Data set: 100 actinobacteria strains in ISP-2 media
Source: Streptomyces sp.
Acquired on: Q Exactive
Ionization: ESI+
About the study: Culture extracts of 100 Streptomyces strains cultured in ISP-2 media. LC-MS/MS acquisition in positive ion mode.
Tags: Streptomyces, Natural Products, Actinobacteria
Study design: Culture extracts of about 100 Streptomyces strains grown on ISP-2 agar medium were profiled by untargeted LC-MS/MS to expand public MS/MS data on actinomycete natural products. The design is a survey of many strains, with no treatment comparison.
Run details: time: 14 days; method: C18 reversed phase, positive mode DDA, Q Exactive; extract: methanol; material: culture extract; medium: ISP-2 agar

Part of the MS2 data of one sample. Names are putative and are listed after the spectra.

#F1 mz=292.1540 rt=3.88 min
{292.1540, 0.44} = C16H22NO4+ (precursor),
{274.1436, 0.04} = C16H20NO3+ loss of H2O,
{246.1123, 0.07} = C14H16NO3+ loss of C2H6O,
{236.1279, 0.10} = C13H18NO3+ loss of C3H4O,
{233.0807, 0.04},
{204.1017, 0.05} = C12H14NO2+ loss of C4H8O2,
{201.0908, 0.07} = C13H13O2+ loss of C3H9NO2,
{192.0653, 0.04} = C10H10NO3+,
{161.0959, 0.03},
{157.0687, 0.04},
{156.0654, 1.00} = C7H10NO3+,
{139.0388, 0.06} = C7H7O3+,
{137.0960, 0.16} = C9H13O+,
{111.0439, 0.03},
{110.1044, 0.04},
{109.1011, 0.92} = C8H13+,
{100.0392, 0.06} = C4H6NO2+
#F2 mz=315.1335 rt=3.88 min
{315.1338, 0.11} = C17H19N2O4+ (precursor),
{297.1232, 0.52} = C17H17N2O3+ loss of H2O,
{296.1855, 0.08},
{287.1389, 0.72} = C16H19N2O3+ loss of CO,
{280.1624, 0.20},
{279.1590, 0.64},
{272.1154, 0.25} = C15H16N2O3+•,
{270.1314, 0.09},
{270.1123, 0.29} = C16H16NO3+ loss of CH3NO,
{269.1283, 0.92} = C16H17N2O2+ loss of CH2O2,
{265.1626, 0.08},
{264.1593, 0.24},
{262.1518, 0.11},
{261.1484, 0.30},
{255.1127, 0.57} = C15H15N2O2+ loss of C2H4O2,
{253.1334, 0.24} = C16H17N2O+ loss of CH2O3,
{252.1018, 0.13} = C16H14NO2+ loss of CH5NO2,
{248.1362, 0.11},
{247.1328, 0.41} = C15H19O3+ loss of C2N2O,
{246.1488, 0.20},
{233.1536, 0.12},
{229.1223, 0.25},
{227.1178, 1.00} = C14H15N2O+ loss of C3H4O3,
{224.1069, 0.11} = C15H14NO+ loss of C2H5NO3,
{219.1378, 0.13} = C14H19O2+ loss of C3N2O2,
{210.0913, 0.18} = C14H12NO+,
{171.0651, 0.15} = C8H11O4+,
{170.0811, 0.15} = C8H12NO3+
#F3 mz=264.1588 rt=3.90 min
{264.1580, 0.34} = C15H22NO3+ (precursor),
{247.1327, 1.00} = C15H19O3+ loss of NH3,
{246.1487, 0.62} = C15H20NO2+ loss of H2O,
{230.1255, 0.03},
{229.1222, 0.94} = C15H17O2+ loss of H2O + NH3,
{228.1382, 0.10} = C15H18NO+ loss of 2 H2O,
{219.1379, 0.13} = C14H19O2+ loss of CH3NO,
{218.1538, 0.08} = C14H20NO+ loss of CH2O2,
{211.1116, 0.07} = C15H15O+ loss of 2 H2O + NH3,
{205.1222, 0.29} = C13H17O2+ loss of C2H5NO,
{204.1382, 0.10} = C13H18NO+ loss of C2H4O2,
{201.1272, 0.15} = C14H17O+ loss of CH5NO2,
{187.1116, 0.28} = C13H15O+ loss of C2H7NO2,
{185.0960, 0.34} = C13H13O+ loss of C2H9NO2,
{183.1167, 0.11} = C14H15+ loss of CH7NO3,
{177.1273, 0.05} = C12H17O+ loss of C3H5NO2,
{173.1324, 0.07} = C13H17+ loss of C2H5NO3,
{169.1010, 0.09} = C13H13+ loss of C2H9NO3,
{166.0837, 0.03},
{165.0909, 0.09} = C10H13O2+ loss of C5H9NO,
{159.1168, 0.17} = C12H15+,
{157.1012, 0.18} = C12H13+,
{123.0803, 0.26} = C8H11O+
#F4 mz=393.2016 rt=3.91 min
{393.2020, 1.00} = C20H29N2O6+ (precursor),
{376.1949, 0.04},
{375.1914, 0.34} = C20H27N2O5+ loss of H2O,
{260.1479, 0.04},
{259.1441, 0.46} = C15H19N2O2+
#F5 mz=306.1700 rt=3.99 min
{306.1698, 0.50} = C17H24NO4+ (precursor),
{288.1592, 0.03},
{250.1436, 0.06} = C14H20NO3+ loss of C3H4O,
{206.0811, 0.04} = C11H12NO3+,
{196.0603, 0.05} = C9H10NO4+,
{171.0844, 0.05},
{170.0811, 1.00} = C8H12NO3+,
{154.1226, 0.37} = C9H16NO+,
{153.0546, 0.20} = C8H9O3+,
{137.0960, 0.10} = C9H13O+,
{125.0597, 0.06} = C7H9O2+,
{114.0549, 0.05} = C5H8NO2+,
{110.1045, 0.03},
{109.1011, 0.64} = C8H13+

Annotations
F1 (292.1540): Composition C16H22NO4+; not identified further. Confidence 1.00.
F2 (315.1335): C17H19N2O4+; most likely C17H18N2O4 as [M+H]+. No structure assigned.
Ranked candidates for C17H18N2O4 [M+H]+: 0.19 C=CC1=C(C)C(=O)NC1=Cc1[nH]c(C=O)c(CCC(=O)O)c1C; 0.14 C=CC1=C(C)C(=Cc2[nH]c(C=O)c(CCC(=O)O)c2C)NC1=O; 0.04 CC(=O)N1C(=O)C2(c3ccccc31)C(C(=O)O)CC1CCCN12; 0.63 something else
F3 (264.1588): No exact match. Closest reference: Cycloheximide, CC1CC(C)C(=O)C(C(O)CC2CC(=O)N=C(O)C2)C1 ([M+H]+ 282.1700), shifted by -18.0106 (-H2O). Ion formula C15H22NO3+. Treat the relationship as a lead only.
F4 (393.2016): C20H29N2O6+; most likely C20H28N2O6 as [M+H]+. No structure assigned. Likely class: Diazanaphthalenes. Confidence 0.97.
Ranked candidates for C20H28N2O6 [M+H]+: 0.49 Hunanamycin A, Cc1cc2c3c(c1C)C(C)(C)CCn3c(=O)c(=O)n2CC(O)C(O)C(O)CO; 0.17 Cc1cc2nc(OCC(O)C(O)C(O)CO)c(=O)n3c2c(c1C)C(C)(C)CC3; 0.34 something else
F5 (306.1700): Composition C17H24NO4+; not identified further.
